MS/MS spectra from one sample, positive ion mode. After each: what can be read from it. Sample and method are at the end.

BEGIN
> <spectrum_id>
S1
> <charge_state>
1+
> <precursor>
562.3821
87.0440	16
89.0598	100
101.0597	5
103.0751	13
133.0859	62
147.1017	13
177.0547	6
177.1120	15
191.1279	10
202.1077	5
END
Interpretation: C25H56NO12+; most likely C25H52O12 as [M+NH4]+. No structure assigned. Class: Organooxygen compounds. Retention 2.9 min.
Peaks:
  202.1077 C9H16NO4+
  191.1279 C9H19O4+
  177.1120 C8H17O4+
  177.0547 C10H9O3+
  147.1017 C7H15O3+
  133.0859 C6H13O3+
  103.0751 C5H11O2+
  101.0597 C5H9O2+
  89.0598 C4H9O2+
  87.0440 C4H7O2+
Structure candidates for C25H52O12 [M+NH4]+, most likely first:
  CC(C)OCCOCCOCCOCCOCCOCCOCCOCCOCCOCCOCCO (0.06)
  CCOCCOCCOCCOCCOCCOCCOCCOCCOCCOCCOCCOC (0.05)
  CC(COCCOCCOCCOCCOCCO)OCC(C)OCC(C)OCCOCCOCCO (in silico) (0.04)
  other (0.85)

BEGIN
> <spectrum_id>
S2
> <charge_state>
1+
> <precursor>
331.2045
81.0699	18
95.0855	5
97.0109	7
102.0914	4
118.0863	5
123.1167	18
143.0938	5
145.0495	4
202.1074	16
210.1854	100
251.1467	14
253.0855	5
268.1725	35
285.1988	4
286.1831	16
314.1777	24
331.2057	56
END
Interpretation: Composition C16H31N2O3S+; not identified further. Class: Carboxylic acids and derivatives. Retention 3.2 min.
Peaks:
  331.2057 C16H31N2O3S+ precursor
  314.1777 C16H28NO3S+
  286.1831 C15H28NO2S+
  285.1988 C15H29N2OS+
  268.1725 C15H26NOS+
  251.1467 C15H23OS+
  210.1854 C13H24NO+
  123.1167 C9H15+
  118.0863 C5H12NO2+
  102.0914 C5H12NO+
  97.0109 C5H5S+
  95.0855 C7H11+
  81.0699 C6H9+

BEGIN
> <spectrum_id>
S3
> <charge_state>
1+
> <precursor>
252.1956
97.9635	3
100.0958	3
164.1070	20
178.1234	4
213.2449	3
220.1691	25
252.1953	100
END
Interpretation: Composition C15H26NO2+; not identified further. Retention 3.7 min.
Peaks:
  252.1953 C15H26NO2+ precursor
  220.1691 C14H22NO+
  178.1234 C11H16NO+
  164.1070 C10H14NO+

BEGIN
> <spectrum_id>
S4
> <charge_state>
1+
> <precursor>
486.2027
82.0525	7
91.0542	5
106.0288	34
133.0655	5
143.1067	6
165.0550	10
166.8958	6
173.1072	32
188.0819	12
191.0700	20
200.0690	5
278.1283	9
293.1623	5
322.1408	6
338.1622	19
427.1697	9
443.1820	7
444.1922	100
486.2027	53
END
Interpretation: Composition C28H28N3O5+; not identified further. Retention 3.9 min.
Peaks:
  486.2027 C28H28N3O5+ precursor
  444.1922 C26H26N3O4+
  338.1622 C20H22N2O3+•
  322.1408 C15H20N3O5+
  278.1283 C17H16N3O+
  191.0700 C11H11O3+
  188.0819 C10H10N3O+
  173.1072 C11H13N2+
  165.0550 C9H9O3+
  143.1067 C8H15O2+
  133.0655 C9H9O+
  106.0288 C6H4NO+
  91.0542 C7H7+

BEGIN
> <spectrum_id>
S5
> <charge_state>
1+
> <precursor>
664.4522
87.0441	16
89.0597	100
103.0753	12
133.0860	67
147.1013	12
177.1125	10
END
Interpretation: C30H66NO14+; most likely C30H62O14 as [M+NH4]+. No structure assigned. Retention 3.1 min.
Peaks:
  177.1125 C8H17O4+
  147.1013 C7H15O3+
  133.0860 C6H13O3+
  103.0753 C5H11O2+
  89.0597 C4H9O2+
  87.0441 C4H7O2+

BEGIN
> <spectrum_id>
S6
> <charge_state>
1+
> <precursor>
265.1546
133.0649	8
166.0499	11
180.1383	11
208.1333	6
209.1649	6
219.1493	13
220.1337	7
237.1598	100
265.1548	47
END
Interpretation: Composition C14H21N2O3+; not identified further. Retention 2.8 min.
Peaks:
  265.1548 C14H21N2O3+ precursor
  237.1598 C13H21N2O2+
  220.1337 C13H18NO2+
  219.1493 C13H19N2O+
  209.1649 C12H21N2O+
  208.1333 C12H18NO2+
  180.1383 C11H18NO+
  166.0499 C8H8NO3+
  133.0649 C9H9O+

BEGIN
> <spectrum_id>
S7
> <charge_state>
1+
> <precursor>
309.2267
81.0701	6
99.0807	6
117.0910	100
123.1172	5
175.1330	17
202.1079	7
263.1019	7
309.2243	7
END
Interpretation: C15H33O6+; most likely C15H32O6 as [M+H]+. No structure assigned. Retention 2.8 min.
Peaks:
  309.2243 C15H33O6+ precursor
  175.1330 C9H19O3+
  123.1172 C9H15+
  117.0910 C6H13O2+
  99.0807 C6H11O+
  81.0701 C6H9+
Structure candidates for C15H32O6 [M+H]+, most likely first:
  PPG (5), CC(O)COC(C)COC(C)COC(C)COC(C)CO (0.20)
  OCCCOCCCOCCCOCCCOCCCO (0.10)
  CC(O)COCC(C)OC(C)COCC(C)OC(C)CO (0.08)
  CC(O)COC(C)COCC(C)OCC(C)OCC(C)O (0.05)
  CC(O)COCC(C)OCC(C)OCC(C)OCC(C)O (in silico) (0.03)
  other (0.54)

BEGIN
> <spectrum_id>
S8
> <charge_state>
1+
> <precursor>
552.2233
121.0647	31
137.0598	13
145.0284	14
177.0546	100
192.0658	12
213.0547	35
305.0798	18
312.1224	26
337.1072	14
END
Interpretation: Composition C30H34NO9+; not identified further. Another ion of the same compound would help confirm this. Retention 3.6 min.
Peaks:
  337.1072 C20H17O5+
  312.1224 C18H18NO4+
  305.0798 C19H13O4+
  213.0547 C13H9O3+
  192.0658 C10H10NO3+
  177.0546 C10H9O3+
  145.0284 C9H5O2+
  137.0598 C8H9O2+
  121.0647 C8H9O+

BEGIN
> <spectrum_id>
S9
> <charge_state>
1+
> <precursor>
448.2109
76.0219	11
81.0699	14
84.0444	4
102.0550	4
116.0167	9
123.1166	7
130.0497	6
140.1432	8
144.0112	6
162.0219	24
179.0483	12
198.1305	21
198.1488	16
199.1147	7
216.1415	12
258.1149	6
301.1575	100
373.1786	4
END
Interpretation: C19H34N3O7S+; most likely C19H33N3O7S as [M+H]+. No structure assigned. Retention 3.1 min.
Peaks:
  373.1786 C17H29N2O5S+
  301.1575 C14H25N2O3S+
  258.1149 C12H20NO3S+
  216.1415 C11H22NOS+
  199.1147 C11H19OS+
  198.1488 C11H20NO2+
  198.1305 C11H20NS+
  162.0219 C5H8NO3S+
  144.0112 C5H6NO2S+
  140.1432 C9H18N+
  130.0497 C5H8NO3+
  123.1166 C9H15+
  116.0167 C4H6NOS+
  102.0550 C4H8NO2+
  84.0444 C4H6NO+
  81.0699 C6H9+
  76.0219 C2H6NS+
Structure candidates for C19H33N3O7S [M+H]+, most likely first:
  CCCCCCC(CC=O)SCC(NC(=O)CCC(N)C(=O)O)C(=O)NCC(=O)O (0.42)
  CCCCCCCC(C=O)SCC(NC(=O)CCC(N)C(=O)O)C(=O)NCC(=O)O (in silico) (0.04)
  other (0.54)

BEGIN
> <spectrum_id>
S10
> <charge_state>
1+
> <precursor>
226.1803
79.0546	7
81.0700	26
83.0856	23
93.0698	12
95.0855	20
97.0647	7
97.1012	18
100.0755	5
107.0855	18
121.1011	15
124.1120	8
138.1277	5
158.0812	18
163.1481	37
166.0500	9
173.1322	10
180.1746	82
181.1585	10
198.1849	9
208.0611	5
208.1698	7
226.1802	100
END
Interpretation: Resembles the [M+H-H2O]+ spectrum of Brassylic acid (O=C(O)CCCCCCCCCCCC(=O)O, m/z 227.1642); the precursor differs by +HN -O. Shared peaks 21, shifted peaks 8. Ion formula C13H24NO2+. The link is tentative. Retention 3.7 min.
Peaks:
  226.1802 C13H24NO2+ precursor
  208.1698 C13H22NO+
  181.1585 C12H21O+
  180.1746 C12H22N+
  173.1322 C13H17+
  163.1481 C12H19+
  138.1277 C9H16N+
  124.1120 C8H14N+
  121.1011 C9H13+
  107.0855 C8H11+
  100.0755 C5H10NO+
  97.1012 C7H13+
  97.0647 C6H9O+
  95.0855 C7H11+
  93.0698 C7H9+
  83.0856 C6H11+
  81.0700 C6H9+
  79.0546 C6H7+

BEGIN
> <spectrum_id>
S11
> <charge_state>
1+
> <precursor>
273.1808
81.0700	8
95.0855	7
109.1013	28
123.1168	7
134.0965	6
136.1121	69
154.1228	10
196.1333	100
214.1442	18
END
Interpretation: C13H25N2O4+; most likely C13H21NO4 as [M+NH4]+. No structure assigned. Retention 3.9 min.
Peaks:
  214.1442 C11H20NO3+
  196.1333 C11H18NO2+
  154.1228 C9H16NO+
  136.1121 C9H14N+
  134.0965 C9H12N+
  123.1168 C9H15+
  109.1013 C8H13+
  95.0855 C7H11+
  81.0700 C6H9+

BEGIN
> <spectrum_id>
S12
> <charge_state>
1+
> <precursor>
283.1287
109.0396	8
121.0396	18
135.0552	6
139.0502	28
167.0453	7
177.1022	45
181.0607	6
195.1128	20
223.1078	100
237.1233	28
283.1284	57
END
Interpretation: C13H19N2O5+; most likely C13H18N2O5 as [M+H]+. No structure assigned. Retention 3.4 min.
Peaks:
  283.1284 C13H19N2O5+ precursor
  237.1233 C12H17N2O3+
  223.1078 C11H15N2O3+
  195.1128 C10H15N2O2+
  181.0607 C8H9N2O3+
  177.1022 C10H13N2O+
  167.0453 C7H7N2O3+
  139.0502 C6H7N2O2+
  135.0552 C7H7N2O+
  121.0396 C6H5N2O+
  109.0396 C5H5N2O+

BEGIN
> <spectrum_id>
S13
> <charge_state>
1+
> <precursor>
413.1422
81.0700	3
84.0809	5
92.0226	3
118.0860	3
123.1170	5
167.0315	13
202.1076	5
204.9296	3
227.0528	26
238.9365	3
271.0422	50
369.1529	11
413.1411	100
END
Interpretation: C17H26NaO10+; most likely C17H26O10 as [M+Na]+. No structure assigned. Retention 3.2 min.
Peaks:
  413.1411 C17H26NaO10+ precursor
  369.1529 C16H26NaO8+
  271.0422 C9H12NaO8+
  227.0528 C8H12NaO6+
  167.0315 C6H8NaO4+
  123.1170 C9H15+
  81.0700 C6H9+

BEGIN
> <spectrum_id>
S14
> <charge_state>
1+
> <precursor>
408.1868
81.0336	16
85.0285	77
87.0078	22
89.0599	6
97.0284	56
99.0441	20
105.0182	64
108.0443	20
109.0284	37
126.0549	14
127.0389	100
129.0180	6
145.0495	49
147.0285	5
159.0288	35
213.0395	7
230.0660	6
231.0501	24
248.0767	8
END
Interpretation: Composition C17H30NO10+; not identified further. Retention 3.2 min.
Peaks:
  248.0767 C9H14NO7+
  231.0501 C9H11O7+
  230.0660 C9H12NO6+
  213.0395 C9H9O6+
  159.0288 C6H7O5+
  147.0285 C5H7O5+
  145.0495 C6H9O4+
  129.0180 C5H5O4+
  127.0389 C6H7O3+
  109.0284 C6H5O2+
  105.0182 C3H5O4+
  99.0441 C5H7O2+
  97.0284 C5H5O2+
  89.0599 C4H9O2+
  87.0078 C3H3O3+
  85.0285 C4H5O2+
  81.0336 C5H5O+

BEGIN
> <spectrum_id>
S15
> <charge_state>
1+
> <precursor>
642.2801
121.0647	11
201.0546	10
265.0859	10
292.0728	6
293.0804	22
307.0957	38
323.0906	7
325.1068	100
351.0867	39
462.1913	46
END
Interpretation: Composition C36H40N3O8+; not identified further. Retention 3.8 min.
Peaks:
  462.1913 C27H28NO6+
  351.0867 C20H15O6+
  325.1068 C19H17O5+
  323.0906 C19H15O5+
  307.0957 C19H15O4+
  293.0804 C18H13O4+
  292.0728 C16H10N3O3+
  265.0859 C17H13O3+
  201.0546 C12H9O3+
  121.0647 C8H9O+

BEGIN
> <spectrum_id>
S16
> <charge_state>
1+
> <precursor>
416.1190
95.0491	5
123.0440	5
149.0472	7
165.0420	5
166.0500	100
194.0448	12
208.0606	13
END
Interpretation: C17H22NO11+; most likely C17H21NO11 as [M+H]+. No structure assigned. Retention 2.8 min.
Peaks:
  208.0606 C10H10NO4+
  194.0448 C9H8NO4+
  166.0500 C8H8NO3+
  123.0440 C7H7O2+
  95.0491 C6H7O+

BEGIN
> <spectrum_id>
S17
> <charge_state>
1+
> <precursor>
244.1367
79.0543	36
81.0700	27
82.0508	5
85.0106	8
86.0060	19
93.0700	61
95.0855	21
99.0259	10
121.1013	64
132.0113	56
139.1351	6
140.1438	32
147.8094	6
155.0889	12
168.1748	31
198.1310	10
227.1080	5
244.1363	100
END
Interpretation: C12H22NO2S+; most likely C12H21NO2S as [M+H]+. No structure assigned. Retention 3.5 min.
Peaks:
  244.1363 C12H22NO2S+ precursor
  198.1310 C11H20NS+
  168.1748 C11H22N+
  155.0889 C9H15S+
  140.1438 C9H18N+
  132.0113 C4H6NO2S+
  121.1013 C9H13+
  99.0259 C5H7S+
  95.0855 C7H11+
  93.0700 C7H9+
  86.0060 C3H4NS+
  85.0106 C4H5S+
  81.0700 C6H9+
  79.0543 C6H7+
Structure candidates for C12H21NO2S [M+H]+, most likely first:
  CCCCCC=CCC1NC(C(=O)O)CS1 (in silico) (0.17)
  CC(C)=CCCC(C)C1NC(C(=O)O)CS1 (0.04)
  other (0.79)

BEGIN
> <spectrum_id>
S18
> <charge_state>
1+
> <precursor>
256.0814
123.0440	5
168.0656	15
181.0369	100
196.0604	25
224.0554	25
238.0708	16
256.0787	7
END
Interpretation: C11H14NO6+; most likely C11H13NO6 as [M+H]+. No structure assigned. Retention 2.7 min.
Peaks:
  256.0787 C11H14NO6+ precursor
  238.0708 C11H12NO5+
  224.0554 C10H10NO5+
  196.0604 C9H10NO4+
  181.0369 C8H7NO4+•
  168.0656 C8H10NO3+
  123.0440 C7H7O2+

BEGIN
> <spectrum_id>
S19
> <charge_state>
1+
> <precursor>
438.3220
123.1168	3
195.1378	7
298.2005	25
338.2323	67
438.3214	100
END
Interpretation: Precursor ion composition C25H44NO5+; no structure assigned. Retention 3.7 min.
Peaks:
  438.3214 C25H44NO5+ precursor
  338.2323 C19H32NO4+
  298.2005 C16H28NO4+
  195.1378 C12H19O2+
  123.1168 C9H15+

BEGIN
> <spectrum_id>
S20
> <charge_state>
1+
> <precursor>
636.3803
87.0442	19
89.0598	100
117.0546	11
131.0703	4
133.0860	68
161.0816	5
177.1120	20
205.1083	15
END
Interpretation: C27H58NO15+; most likely C27H54O15 as [M+NH4]+. No structure assigned. Class: Carboxylic acids and derivatives. Retention 2.8 min.
Peaks:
  205.1083 C9H17O5+
  177.1120 C8H17O4+
  161.0816 C7H13O4+
  133.0860 C6H13O3+
  131.0703 C6H11O3+
  117.0546 C5H9O3+
  89.0598 C4H9O2+
  87.0442 C4H7O2+
Structure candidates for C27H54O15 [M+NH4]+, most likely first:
  O=C(O)CCOCCOCCOCCOCCOCCOCCOCCOCCOCCOCCOCCOCCO (0.18)
  COC(=O)COCCOCCOCCOCCOCCOCCOCCOCCOCCOCCOCCOCCO (0.13)
  O=COCCOCCOCCOCCOCCOCCOCCOCCOCCOCCOCCOCCOCCO (in silico) (0.05)
  other (0.64)

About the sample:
Sample origin: Zea mays
Instrument: Q-Exactive
Preparation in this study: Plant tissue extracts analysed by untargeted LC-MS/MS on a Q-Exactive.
This injection: treatment: uninoculated control; material: root; time: time point T4
Data set: Corn Time Laps II
Tags: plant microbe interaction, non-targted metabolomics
